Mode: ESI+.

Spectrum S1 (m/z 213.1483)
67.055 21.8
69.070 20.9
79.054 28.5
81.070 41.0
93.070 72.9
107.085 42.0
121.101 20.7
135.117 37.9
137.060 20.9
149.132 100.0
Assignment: The ion is C12H21O3+. tR 3.3 min.
Annotated peaks: 67.055 = C5H7+ | 69.070 = C5H9+ | 79.054 = C6H7+ | 81.070 = C6H9+ | 93.070 = C7H9+ | 107.085 = C8H11+ | 121.101 = C9H13+ (C3H8O3 lost) | 135.117 = C10H15+ (C2H6O3 lost) | 149.132 = C11H17+ (CH2O2 + H2O lost)

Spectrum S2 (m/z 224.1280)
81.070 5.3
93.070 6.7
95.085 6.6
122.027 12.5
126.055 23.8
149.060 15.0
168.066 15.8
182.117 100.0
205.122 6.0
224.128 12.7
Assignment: The ion is C12H18NO3+. tR 3.4 min.
Annotated peaks: 81.070 = C6H9+ | 93.070 = C7H9+ | 95.085 = C7H11+ | 126.055 = C6H8NO2+ (C6H10O lost) | 149.060 = C9H9O2+ (C3H9NO lost) | 168.066 = C8H10NO3+ (C4H8 lost) | 182.117 = C10H16NO2+ (C2H2O lost) | 224.128 = precursor

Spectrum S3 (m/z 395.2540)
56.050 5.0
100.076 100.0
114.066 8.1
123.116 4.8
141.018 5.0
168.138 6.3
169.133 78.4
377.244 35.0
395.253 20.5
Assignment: Tentative composition C21H35N2O5+. tR 3.4 min.
Annotated peaks: 56.050 = C3H6N+ | 100.076 = C5H10NO+ | 123.116 = C9H15+ | 141.018 = C6H5O4+ | 168.138 = C10H18NO+ | 169.133 = C9H17N2O+ | 377.244 = C21H33N2O4+ (H2O lost) | 395.253 = precursor

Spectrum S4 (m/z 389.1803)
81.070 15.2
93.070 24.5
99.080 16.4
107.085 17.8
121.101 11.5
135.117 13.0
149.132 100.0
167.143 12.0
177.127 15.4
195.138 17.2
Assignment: The ion is C18H29O9+. tR 3.3 min.
Annotated peaks: 81.070 = C6H9+ | 93.070 = C7H9+ | 99.080 = C6H11O+ | 107.085 = C8H11+ | 121.101 = C9H13+ | 135.117 = C10H15+ | 149.132 = C11H17+ | 167.143 = C11H19O+ | 177.127 = C12H17O+ | 195.138 = C12H19O2+

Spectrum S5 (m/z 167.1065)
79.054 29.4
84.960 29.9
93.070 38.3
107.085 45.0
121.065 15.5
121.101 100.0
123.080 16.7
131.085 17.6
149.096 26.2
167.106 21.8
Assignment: The ion is C10H15O2+. tR 3.4 min.
Annotated peaks: 79.054 = C6H7+ (C4H8O2 lost) | 93.070 = C7H9+ (C3H6O2 lost) | 107.085 = C8H11+ (C2H4O2 lost) | 121.065 = C8H9O+ (C2H6O lost) | 121.101 = C9H13+ (CH2O2 lost) | 123.080 = C8H11O+ (C2H4O lost) | 131.085 = C10H11+ (2 H2O lost) | 149.096 = C10H13O+ (H2O lost) | 167.106 = precursor

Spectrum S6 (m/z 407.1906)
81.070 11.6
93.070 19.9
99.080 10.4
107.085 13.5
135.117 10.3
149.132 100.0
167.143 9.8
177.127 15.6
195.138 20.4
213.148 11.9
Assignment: The ion is C18H31O10+. tR 3.3 min.
Annotated peaks: 81.070 = C6H9+ | 93.070 = C7H9+ | 99.080 = C6H11O+ | 107.085 = C8H11+ | 135.117 = C10H15+ | 149.132 = C11H17+ | 167.143 = C11H19O+ | 177.127 = C12H17O+ | 195.138 = C12H19O2+ | 213.148 = C12H21O3+

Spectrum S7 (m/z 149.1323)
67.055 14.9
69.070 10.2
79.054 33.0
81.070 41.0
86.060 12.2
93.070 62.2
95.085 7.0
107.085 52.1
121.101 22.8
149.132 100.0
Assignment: The ion is C11H17+. tR 3.3 min.
Annotated peaks: 67.055 = C5H7+ (C6H10 lost) | 69.070 = C5H9+ (C6H8 lost) | 79.054 = C6H7+ (C5H10 lost) | 81.070 = C6H9+ (C5H8 lost) | 93.070 = C7H9+ (C4H8 lost) | 95.085 = C7H11+ (C4H6 lost) | 107.085 = C8H11+ (C3H6 lost) | 121.101 = C9H13+ (C2H4 lost) | 149.132 = precursor

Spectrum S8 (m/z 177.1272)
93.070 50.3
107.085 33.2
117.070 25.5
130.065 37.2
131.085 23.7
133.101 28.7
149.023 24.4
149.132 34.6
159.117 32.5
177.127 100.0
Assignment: The ion is C12H17O+. tR 3.3 min.
Annotated peaks: 93.070 = C7H9+ (C5H8O lost) | 107.085 = C8H11+ (C4H6O lost) | 117.070 = C9H9+ (C3H8O lost) | 131.085 = C10H11+ (C2H6O lost) | 133.101 = C10H13+ (C2H4O lost) | 149.132 = C11H17+ (CO lost) | 159.117 = C12H15+ (H2O lost) | 177.127 = precursor

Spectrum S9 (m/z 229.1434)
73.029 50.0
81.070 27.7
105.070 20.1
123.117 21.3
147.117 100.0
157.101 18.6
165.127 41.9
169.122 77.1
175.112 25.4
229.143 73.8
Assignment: C12H20O4, [M+H]+: FA 12:2;O2 or an isomer (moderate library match). The places of the oxygens and of any double bond are not determined. tR 3.3 min.
Annotated peaks: 81.070 = C6H9+ | 105.070 = C8H9+ | 123.117 = C9H15+ | 147.117 = C11H15+ (CH6O4 lost) | 157.101 = C12H13+ (H8O4 lost) | 165.127 = C11H17O+ (CH2O2 + H2O lost) | 175.112 = C12H15O+ (3 H2O lost) | 229.143 = precursor

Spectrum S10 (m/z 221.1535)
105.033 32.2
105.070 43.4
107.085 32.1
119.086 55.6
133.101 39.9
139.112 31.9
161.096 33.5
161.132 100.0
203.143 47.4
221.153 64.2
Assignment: The ion is C14H21O2+. tR 3.3 min.
Annotated peaks: 105.033 = C7H5O+ | 105.070 = C8H9+ | 107.085 = C8H11+ | 119.086 = C9H11+ | 133.101 = C10H13+ (C4H8O2 lost) | 139.112 = C9H15O+ (C5H6O lost) | 161.096 = C11H13O+ (C3H8O lost) | 161.132 = C12H17+ (C2H4O2 lost) | 203.143 = C14H19O+ (H2O lost) | 221.153 = precursor

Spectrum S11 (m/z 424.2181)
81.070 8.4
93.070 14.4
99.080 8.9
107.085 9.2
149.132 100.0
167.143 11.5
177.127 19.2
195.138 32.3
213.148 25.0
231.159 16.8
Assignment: Ion C18H34NO10+, likely [M+NH4]+ of C18H30O10; structure open. tR 3.3 min.
Annotated peaks: 81.070 = C6H9+ | 93.070 = C7H9+ | 99.080 = C6H11O+ | 107.085 = C8H11+ | 149.132 = C11H17+ | 167.143 = C11H19O+ | 177.127 = C12H17O+ | 195.138 = C12H19O2+ | 213.148 = C12H21O3+ | 231.159 = C12H23O4+

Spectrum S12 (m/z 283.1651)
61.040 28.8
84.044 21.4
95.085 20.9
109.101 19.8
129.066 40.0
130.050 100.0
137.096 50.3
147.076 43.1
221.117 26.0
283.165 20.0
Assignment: The ion is C14H23N2O4+. Likely class: Carboxylic acids and derivatives. tR 3.4 min.
Annotated peaks: 84.044 = C4H6NO+ | 95.085 = C7H11+ | 109.101 = C8H13+ | 129.066 = C5H9N2O2+ | 130.050 = C5H8NO3+ | 137.096 = C9H13O+ | 147.076 = C5H11N2O3+ | 221.117 = C13H17O3+ (CH6N2O lost) | 283.165 = precursor

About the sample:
Species: Homo sapiens
MS platform: Q Exactive
Sample metadata: method: C18 RP-UHPLC, positive mode, Q Exactive; material: urine
Data set: IIN - Seed Urine Data
